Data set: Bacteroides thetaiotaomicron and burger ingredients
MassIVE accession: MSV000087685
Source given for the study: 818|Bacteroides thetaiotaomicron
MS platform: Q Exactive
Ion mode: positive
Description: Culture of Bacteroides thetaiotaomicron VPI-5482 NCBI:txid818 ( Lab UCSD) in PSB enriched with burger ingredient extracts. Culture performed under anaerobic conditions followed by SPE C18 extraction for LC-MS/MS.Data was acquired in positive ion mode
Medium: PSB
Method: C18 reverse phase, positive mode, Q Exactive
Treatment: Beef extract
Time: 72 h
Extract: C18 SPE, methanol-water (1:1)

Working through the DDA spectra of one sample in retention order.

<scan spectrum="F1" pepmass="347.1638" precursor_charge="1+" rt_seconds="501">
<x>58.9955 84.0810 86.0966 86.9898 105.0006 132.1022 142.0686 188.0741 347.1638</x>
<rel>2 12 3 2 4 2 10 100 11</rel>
<annotation>"" "C5H10N+" "" "" "C3H5O2S+" "" "C7H12NS+" "C8H14NO2S+" "precursor"</annotation>
</scan>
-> C15H27N2O5S+; most likely C15H26N2O5S as [M+H]+. No structure assigned. Class: Carboxylic acids and derivatives.
Structure candidates for C15H26N2O5S [M+H]+, most likely first: CC(C)CC(NC(=O)C1(CC(C)C)NC(C(=O)O)CS1)C(=O)O (in silico), p=0.11 | something else, p=0.89

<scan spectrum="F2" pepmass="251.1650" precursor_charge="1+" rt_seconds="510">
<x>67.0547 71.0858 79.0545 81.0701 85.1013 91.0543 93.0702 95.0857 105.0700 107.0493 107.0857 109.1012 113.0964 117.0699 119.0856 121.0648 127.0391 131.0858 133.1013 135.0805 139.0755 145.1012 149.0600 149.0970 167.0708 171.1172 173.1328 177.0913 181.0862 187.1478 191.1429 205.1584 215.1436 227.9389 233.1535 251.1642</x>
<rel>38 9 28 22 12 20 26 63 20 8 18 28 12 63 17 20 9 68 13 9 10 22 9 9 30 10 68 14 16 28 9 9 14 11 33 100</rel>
<annotation>"C5H7+" "C5H11+" "C6H7+" "C6H9+" "C6H13+" "C7H7+" "C7H9+" "C7H11+" "C8H9+" "C7H7O+" "C8H11+" "C8H13+" "C7H13O+" "C9H9+" "C9H11+" "C8H9O+" "C6H7O3+" "C10H11+" "C10H13+" "C9H11O+" "C8H11O2+" "C11H13+" "C9H9O2+" "C10H13O+" "C9H11O3+" "C13H15+" "C13H17+" "C11H13O2+" "C10H13O3+" "C14H19+" "C13H19O+" "C14H21O+" "C15H19O+" "" "C15H21O2+" "precursor"</annotation>
</scan>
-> Composition C15H23O3+; not identified further.

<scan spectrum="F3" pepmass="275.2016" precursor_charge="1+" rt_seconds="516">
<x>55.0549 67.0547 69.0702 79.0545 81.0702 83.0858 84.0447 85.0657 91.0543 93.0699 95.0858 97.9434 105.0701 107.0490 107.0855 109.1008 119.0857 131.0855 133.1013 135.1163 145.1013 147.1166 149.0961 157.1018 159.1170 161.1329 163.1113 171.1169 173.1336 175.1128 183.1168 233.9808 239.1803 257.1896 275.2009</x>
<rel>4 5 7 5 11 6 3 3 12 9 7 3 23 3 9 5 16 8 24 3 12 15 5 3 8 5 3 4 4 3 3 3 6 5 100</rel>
<annotation>"C4H7+" "C5H7+" "C5H9+" "C6H7+" "C6H9+" "C6H11+" "" "C5H9O+" "C7H7+" "C7H9+" "C7H11+" "" "C8H9+" "C7H7O+" "C8H11+" "C8H13+" "C9H11+" "C10H11+" "C10H13+" "C10H15+" "C11H13+" "C11H15+" "C10H13O+" "C12H13+" "C12H15+" "C12H17+" "C11H15O+" "C13H15+" "C13H17+" "C12H15O+" "" "" "C18H23+" "C18H25O+" "precursor"</annotation>
</scan>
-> Composition C18H27O2+; not identified further.

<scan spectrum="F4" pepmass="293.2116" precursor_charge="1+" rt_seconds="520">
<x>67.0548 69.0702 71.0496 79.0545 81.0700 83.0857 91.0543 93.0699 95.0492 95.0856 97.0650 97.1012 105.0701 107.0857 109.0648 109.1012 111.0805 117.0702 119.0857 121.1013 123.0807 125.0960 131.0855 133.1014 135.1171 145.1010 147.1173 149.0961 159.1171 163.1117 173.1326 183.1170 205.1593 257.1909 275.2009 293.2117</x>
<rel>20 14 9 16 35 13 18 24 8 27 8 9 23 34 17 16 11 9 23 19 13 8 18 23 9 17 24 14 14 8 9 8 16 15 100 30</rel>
<annotation>"C5H7+" "C5H9+" "C4H7O+" "C6H7+" "C6H9+" "C6H11+" "C7H7+" "C7H9+" "C6H7O+" "C7H11+" "C6H9O+" "C7H13+" "C8H9+" "C8H11+" "C7H9O+" "C8H13+" "C7H11O+" "C9H9+" "C9H11+" "C9H13+" "C8H11O+" "C8H13O+" "C10H11+" "C10H13+" "C10H15+" "C11H13+" "C11H15+" "C10H13O+" "C12H15+" "C11H15O+" "C13H17+" "" "C14H21O+" "C18H25O+" "C18H27O2+" "precursor"</annotation>
</scan>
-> Composition C18H29O3+; not identified further. Class: Fatty Acyls.

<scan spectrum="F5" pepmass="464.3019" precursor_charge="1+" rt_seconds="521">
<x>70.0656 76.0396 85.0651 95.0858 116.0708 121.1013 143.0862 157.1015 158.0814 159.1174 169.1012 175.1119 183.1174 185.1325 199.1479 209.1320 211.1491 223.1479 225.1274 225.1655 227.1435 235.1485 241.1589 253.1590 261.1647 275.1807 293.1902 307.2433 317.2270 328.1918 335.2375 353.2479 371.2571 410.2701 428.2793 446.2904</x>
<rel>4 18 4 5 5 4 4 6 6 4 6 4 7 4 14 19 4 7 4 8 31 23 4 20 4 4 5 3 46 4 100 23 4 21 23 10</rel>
<annotation>"" "C2H6NO2+" "" "" "" "" "C11H11+" "C12H13+" "C7H12NO3+" "C12H15+" "C13H13+" "" "C14H15+" "C14H17+" "C15H19+" "C16H17+" "C16H19+" "C17H19+" "C16H17O+" "" "C16H19O+" "C18H19+" "C17H21O+" "C18H21O+" "" "" "" "C23H31+" "C24H29+" "" "C24H31O+" "C24H33O2+" "" "C26H36NO3+" "C26H38NO4+" "C26H40NO5+"</annotation>
</scan>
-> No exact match. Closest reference: glycocholic acid, CC(CCC(=O)NCC(=O)O)C1CCC2C3C(O)CC4CC(O)CCC4(C)C3CC(O)C12C ([M+H]+ 466.3163), shifted by -2.0157 (-H2). Formula C26H41NO6, [M+H]+. Probably two fewer hydrogens (one more ring or double bond); the site is not known. The formula is firmer than the structure.

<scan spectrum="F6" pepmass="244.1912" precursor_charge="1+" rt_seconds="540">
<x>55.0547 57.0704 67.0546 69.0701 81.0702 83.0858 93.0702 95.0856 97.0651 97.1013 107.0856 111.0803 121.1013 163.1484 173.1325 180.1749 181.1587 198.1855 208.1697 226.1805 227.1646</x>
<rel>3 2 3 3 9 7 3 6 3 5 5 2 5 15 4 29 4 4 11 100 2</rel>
<annotation>"" "" "" "" "C6H9+" "C6H11+" "" "C7H11+" "" "C7H13+" "C8H11+" "" "C9H13+" "C12H19+" "" "C12H22N+" "C12H21O+" "C12H24NO+" "C13H22NO+" "C13H24NO2+" ""</annotation>
</scan>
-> C13H26NO3+; most likely C13H25NO3 as [M+H]+. No structure assigned.
Structure candidates for C13H25NO3 [M+H]+, most likely first: 13-amino-13-oxotridecanoic acid, NC(=O)CCCCCCCCCCCC(=O)O (in silico), p=0.21 | something else, p=0.79

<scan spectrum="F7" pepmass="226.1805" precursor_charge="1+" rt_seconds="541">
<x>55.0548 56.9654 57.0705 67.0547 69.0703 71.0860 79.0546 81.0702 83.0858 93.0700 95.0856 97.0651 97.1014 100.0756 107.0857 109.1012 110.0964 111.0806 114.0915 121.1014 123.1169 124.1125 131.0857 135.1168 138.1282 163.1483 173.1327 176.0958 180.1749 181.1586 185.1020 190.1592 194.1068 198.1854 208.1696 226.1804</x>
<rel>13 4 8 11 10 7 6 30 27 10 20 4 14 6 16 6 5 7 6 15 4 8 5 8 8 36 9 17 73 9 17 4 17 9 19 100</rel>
<annotation>"C4H7+" "" "C4H9+" "C5H7+" "C5H9+" "C5H11+" "C6H7+" "C6H9+" "C6H11+" "C7H9+" "C7H11+" "C6H9O+" "C7H13+" "C5H10NO+" "C8H11+" "C8H13+" "C7H12N+" "C7H11O+" "C6H12NO+" "C9H13+" "C9H15+" "C8H14N+" "" "C10H15+" "C9H16N+" "C12H19+" "" "" "C12H22N+" "C12H21O+" "" "" "" "" "" "precursor"</annotation>
</scan>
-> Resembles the [M+H-H2O]+ spectrum of FA 13:1;O2 (m/z 227.1642); the precursor differs by +HN -O. That gives C13H24NO2+. The scaffold is a hypothesis. May be an in-source fragment of F6.

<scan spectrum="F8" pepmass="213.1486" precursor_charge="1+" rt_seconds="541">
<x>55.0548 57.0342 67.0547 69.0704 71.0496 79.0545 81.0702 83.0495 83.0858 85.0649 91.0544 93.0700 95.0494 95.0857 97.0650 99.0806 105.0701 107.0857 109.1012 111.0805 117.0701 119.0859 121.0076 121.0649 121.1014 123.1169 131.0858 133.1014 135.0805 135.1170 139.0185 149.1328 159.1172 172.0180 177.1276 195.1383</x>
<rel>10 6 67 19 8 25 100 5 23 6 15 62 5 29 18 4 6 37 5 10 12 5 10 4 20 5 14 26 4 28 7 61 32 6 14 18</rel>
<annotation>"C4H7+" "C3H5O+" "C5H7+" "C5H9+" "C4H7O+" "C6H7+" "C6H9+" "C5H7O+" "C6H11+" "C5H9O+" "C7H7+" "C7H9+" "C6H7O+" "C7H11+" "C6H9O+" "C6H11O+" "C8H9+" "C8H11+" "C8H13+" "C7H11O+" "C9H9+" "C9H11+" "" "" "C9H13+" "C9H15+" "C10H11+" "C10H13+" "C9H11O+" "C10H15+" "" "C11H17+" "C12H15+" "" "C12H17O+" "C12H19O2+"</annotation>
</scan>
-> Composition C12H21O3+; not identified further.
